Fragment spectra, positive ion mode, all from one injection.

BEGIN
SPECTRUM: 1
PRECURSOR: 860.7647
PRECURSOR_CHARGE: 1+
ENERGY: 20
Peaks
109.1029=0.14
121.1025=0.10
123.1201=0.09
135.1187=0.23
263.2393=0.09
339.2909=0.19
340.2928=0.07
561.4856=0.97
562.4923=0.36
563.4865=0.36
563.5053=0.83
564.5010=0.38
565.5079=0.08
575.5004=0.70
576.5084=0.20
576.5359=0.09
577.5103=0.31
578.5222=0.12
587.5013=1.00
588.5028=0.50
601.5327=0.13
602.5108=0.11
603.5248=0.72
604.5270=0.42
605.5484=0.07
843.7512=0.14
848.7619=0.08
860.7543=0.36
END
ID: Ion formula C54H102NO6+; adduct and structure open. Confidence 0.99. Elutes at 519 s.

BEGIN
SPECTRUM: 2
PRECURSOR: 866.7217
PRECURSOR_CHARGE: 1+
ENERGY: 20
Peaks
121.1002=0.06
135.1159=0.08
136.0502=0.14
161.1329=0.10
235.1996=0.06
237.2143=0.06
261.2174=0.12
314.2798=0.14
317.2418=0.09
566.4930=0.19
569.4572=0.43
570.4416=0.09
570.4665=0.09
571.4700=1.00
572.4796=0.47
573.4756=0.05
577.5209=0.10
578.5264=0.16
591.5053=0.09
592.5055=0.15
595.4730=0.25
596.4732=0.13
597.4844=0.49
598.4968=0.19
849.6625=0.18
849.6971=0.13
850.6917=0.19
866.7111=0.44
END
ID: [M+NH4]+ of TG 52:7, C55H92O6 (rule-based lipid annotation). Only the total of carbons and double bonds is known. Elutes at 455 s.

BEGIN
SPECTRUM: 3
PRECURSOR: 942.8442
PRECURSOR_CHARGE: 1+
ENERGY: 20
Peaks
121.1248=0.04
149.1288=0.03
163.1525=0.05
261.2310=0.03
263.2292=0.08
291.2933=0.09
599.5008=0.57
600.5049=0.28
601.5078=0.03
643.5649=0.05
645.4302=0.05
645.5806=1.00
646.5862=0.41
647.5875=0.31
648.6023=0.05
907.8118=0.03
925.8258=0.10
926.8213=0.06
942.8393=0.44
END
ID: Ion formula C60H112NO6+; adduct and structure open. Confidence 0.99. Elutes at 584 s.

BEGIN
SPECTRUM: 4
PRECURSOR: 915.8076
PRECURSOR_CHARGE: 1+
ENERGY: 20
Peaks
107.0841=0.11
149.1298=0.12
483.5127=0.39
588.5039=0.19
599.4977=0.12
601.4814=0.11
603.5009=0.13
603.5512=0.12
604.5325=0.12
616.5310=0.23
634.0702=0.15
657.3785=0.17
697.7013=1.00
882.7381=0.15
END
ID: Ion formula C57H107N2O6+; adduct and structure open. Another ion of the same compound would help confirm this. Confidence 0.97. Elutes at 534 s.

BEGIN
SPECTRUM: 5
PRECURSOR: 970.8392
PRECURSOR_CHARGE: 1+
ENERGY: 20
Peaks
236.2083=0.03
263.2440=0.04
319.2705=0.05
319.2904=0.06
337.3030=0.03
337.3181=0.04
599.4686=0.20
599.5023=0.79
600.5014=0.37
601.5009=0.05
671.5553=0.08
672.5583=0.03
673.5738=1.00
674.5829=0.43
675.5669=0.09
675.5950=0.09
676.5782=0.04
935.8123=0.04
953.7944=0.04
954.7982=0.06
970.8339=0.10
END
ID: Ion formula C61H112NO7+; adduct and structure open. Confidence 0.99. Elutes at 476 s.

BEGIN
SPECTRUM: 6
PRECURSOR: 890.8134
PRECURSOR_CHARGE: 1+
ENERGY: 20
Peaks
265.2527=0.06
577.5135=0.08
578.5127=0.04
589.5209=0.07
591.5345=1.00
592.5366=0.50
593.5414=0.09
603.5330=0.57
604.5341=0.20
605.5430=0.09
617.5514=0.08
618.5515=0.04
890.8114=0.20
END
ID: Lipid: TG 53:2 (C56H104O6, [M+NH4]+). Only the total of carbons and double bonds is known. Elutes at 567 s.

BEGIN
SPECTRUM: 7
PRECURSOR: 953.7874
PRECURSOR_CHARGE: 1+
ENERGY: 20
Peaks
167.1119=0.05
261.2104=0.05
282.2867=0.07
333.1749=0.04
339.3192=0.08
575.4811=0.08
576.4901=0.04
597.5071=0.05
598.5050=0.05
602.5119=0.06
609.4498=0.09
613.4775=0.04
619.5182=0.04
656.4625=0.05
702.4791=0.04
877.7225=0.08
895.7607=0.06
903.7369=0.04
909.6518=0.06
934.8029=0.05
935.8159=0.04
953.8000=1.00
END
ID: Ion formula C59H105N2O7+; adduct and structure open. Another ion of the same compound would help confirm this. Confidence 0.95. Elutes at 433 s.

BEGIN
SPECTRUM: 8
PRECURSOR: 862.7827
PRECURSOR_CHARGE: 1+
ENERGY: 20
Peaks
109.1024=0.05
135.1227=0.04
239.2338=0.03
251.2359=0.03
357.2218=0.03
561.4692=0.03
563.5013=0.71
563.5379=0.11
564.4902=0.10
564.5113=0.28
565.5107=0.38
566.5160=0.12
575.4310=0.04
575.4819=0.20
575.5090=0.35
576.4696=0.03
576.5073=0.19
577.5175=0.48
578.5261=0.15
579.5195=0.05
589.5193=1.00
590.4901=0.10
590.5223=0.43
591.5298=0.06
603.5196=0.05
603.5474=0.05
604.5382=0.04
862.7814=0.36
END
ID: Ion formula C54H104NO6+; adduct and structure open. Class: Glycerolipids. Confidence 0.99. Elutes at 539 s.

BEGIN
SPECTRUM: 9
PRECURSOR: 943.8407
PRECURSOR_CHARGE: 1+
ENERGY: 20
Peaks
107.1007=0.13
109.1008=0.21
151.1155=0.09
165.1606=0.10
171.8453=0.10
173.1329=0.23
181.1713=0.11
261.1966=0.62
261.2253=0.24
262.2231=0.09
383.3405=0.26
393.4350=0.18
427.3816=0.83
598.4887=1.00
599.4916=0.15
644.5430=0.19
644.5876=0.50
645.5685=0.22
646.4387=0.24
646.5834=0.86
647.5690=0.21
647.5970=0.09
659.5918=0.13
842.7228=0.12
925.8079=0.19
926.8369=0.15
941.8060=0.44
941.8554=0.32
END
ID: Ion formula C59H111N2O6+; adduct and structure open. Another ion of the same compound would help confirm this. Confidence 0.96. Elutes at 565 s.

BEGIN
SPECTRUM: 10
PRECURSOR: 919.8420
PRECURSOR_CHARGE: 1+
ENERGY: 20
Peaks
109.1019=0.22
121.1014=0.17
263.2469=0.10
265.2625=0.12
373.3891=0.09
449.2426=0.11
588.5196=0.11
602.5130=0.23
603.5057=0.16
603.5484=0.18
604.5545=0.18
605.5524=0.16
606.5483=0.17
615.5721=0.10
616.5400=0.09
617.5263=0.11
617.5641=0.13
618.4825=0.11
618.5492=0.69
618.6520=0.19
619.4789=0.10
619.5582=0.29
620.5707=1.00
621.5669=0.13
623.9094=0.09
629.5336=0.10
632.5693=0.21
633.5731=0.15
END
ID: Ion formula C57H111N2O6+; adduct and structure open. Another ion of the same compound would help confirm this. Confidence 0.98. Elutes at 576 s.

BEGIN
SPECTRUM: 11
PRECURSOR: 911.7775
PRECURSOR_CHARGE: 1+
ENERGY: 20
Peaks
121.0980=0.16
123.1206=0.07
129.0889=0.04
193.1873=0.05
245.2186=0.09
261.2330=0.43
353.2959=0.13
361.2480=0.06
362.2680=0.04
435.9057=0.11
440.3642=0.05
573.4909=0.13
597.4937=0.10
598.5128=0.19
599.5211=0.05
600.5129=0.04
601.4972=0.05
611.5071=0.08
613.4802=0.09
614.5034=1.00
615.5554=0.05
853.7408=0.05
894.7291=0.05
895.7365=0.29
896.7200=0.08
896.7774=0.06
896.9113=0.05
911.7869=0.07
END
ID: Ion formula C57H103N2O6+; adduct and structure open. Another ion of the same compound would help confirm this. Confidence 0.94. Elutes at 489 s.

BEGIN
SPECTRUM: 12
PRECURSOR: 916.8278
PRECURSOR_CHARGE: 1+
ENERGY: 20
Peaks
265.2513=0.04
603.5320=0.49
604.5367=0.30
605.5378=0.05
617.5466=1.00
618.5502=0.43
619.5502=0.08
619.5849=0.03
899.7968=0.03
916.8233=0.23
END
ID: [M+NH4]+ of TG 55:3, C58H106O6 (rule-based lipid annotation). Elutes at 570 s.

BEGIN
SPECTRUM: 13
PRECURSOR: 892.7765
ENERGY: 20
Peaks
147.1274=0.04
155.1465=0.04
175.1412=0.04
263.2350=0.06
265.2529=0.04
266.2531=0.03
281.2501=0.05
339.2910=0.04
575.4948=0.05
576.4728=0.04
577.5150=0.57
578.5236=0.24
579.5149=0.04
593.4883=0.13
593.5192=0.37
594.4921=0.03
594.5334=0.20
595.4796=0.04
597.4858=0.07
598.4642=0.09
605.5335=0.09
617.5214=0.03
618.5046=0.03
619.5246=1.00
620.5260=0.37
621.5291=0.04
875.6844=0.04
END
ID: No annotation. Elutes at 470 s.

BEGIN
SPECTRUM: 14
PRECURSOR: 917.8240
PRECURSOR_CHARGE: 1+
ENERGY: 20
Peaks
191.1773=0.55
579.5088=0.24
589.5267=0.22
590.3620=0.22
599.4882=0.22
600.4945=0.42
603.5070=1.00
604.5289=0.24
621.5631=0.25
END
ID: Ion formula C57H109N2O6+; adduct and structure open. Another ion of the same compound would help confirm this. Confidence 0.97. Elutes at 557 s.

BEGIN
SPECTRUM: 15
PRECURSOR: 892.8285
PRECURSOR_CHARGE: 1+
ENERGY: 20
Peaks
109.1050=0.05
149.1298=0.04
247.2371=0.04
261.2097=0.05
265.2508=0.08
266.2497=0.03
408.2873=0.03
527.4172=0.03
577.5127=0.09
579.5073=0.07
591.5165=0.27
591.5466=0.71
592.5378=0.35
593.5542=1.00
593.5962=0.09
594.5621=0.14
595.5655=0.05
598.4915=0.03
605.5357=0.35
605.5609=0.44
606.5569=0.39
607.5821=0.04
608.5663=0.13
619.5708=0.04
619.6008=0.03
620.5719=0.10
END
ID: Ion formula C56H110NO6+; adduct and structure open. Class: Glycerolipids. Confidence 0.97. Elutes at 595 s.

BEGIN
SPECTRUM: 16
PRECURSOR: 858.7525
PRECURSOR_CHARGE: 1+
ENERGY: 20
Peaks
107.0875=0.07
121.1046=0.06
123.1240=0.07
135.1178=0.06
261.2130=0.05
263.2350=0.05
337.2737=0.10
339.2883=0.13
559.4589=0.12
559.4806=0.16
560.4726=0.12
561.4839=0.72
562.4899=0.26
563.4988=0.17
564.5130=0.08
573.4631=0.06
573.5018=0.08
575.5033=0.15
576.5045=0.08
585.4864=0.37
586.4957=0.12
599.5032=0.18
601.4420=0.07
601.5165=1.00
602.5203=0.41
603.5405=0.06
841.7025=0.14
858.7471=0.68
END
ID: [M+NH4]+ of TG 51:4, C54H96O6 (rule-based lipid annotation). Sum composition; the individual chains are not resolved. Elutes at 500 s.

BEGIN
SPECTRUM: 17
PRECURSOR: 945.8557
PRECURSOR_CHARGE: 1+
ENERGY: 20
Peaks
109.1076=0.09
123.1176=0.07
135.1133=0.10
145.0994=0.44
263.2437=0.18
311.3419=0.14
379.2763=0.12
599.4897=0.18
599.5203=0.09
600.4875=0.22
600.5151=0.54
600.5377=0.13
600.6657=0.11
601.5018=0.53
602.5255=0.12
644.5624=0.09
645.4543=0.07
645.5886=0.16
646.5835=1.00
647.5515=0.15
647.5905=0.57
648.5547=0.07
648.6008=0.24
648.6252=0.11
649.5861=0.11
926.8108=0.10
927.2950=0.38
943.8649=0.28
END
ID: Ion formula C59H113N2O6+; adduct and structure open. Another ion of the same compound would help confirm this. Confidence 0.95. Elutes at 586 s.

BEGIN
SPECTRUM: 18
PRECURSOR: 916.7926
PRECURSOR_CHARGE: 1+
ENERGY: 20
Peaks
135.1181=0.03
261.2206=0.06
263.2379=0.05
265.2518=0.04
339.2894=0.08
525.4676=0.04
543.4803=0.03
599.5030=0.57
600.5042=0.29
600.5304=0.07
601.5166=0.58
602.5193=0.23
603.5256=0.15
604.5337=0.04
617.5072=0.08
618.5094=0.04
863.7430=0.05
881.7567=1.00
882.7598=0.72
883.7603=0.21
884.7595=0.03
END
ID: Ion formula C57H106NO7+; adduct and structure open. Confidence 1.00. Elutes at 430 s.

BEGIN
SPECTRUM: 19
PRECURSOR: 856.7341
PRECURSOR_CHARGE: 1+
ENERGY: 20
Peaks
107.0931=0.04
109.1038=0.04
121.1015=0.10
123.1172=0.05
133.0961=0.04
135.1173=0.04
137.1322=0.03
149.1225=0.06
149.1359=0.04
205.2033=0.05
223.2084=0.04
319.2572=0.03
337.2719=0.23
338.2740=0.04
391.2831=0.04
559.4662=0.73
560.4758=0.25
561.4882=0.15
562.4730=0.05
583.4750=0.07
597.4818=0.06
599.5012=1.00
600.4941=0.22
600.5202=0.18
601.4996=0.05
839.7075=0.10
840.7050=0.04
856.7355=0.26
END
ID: Lipid: TG 51:5 (C54H94O6, [M+NH4]+). Sum composition; the individual chains are not resolved. Elutes at 481 s.

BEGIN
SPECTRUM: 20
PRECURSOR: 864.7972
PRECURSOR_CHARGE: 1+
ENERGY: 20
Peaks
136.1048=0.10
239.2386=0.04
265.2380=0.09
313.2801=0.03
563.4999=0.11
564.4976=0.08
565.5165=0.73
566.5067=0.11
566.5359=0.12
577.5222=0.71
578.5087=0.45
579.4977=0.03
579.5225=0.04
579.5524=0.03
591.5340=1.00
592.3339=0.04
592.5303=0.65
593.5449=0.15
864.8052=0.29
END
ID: Ion formula C54H106NO6+; adduct and structure open. Class: Glycerolipids. Confidence 0.99. Elutes at 566 s.

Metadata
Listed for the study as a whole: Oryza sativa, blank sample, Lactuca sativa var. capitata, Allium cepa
MS platform: Waters Xevo G2 Q-Tof
This injection: tissue: seed; cultivar: Enrei; organism: Glycine max
Title: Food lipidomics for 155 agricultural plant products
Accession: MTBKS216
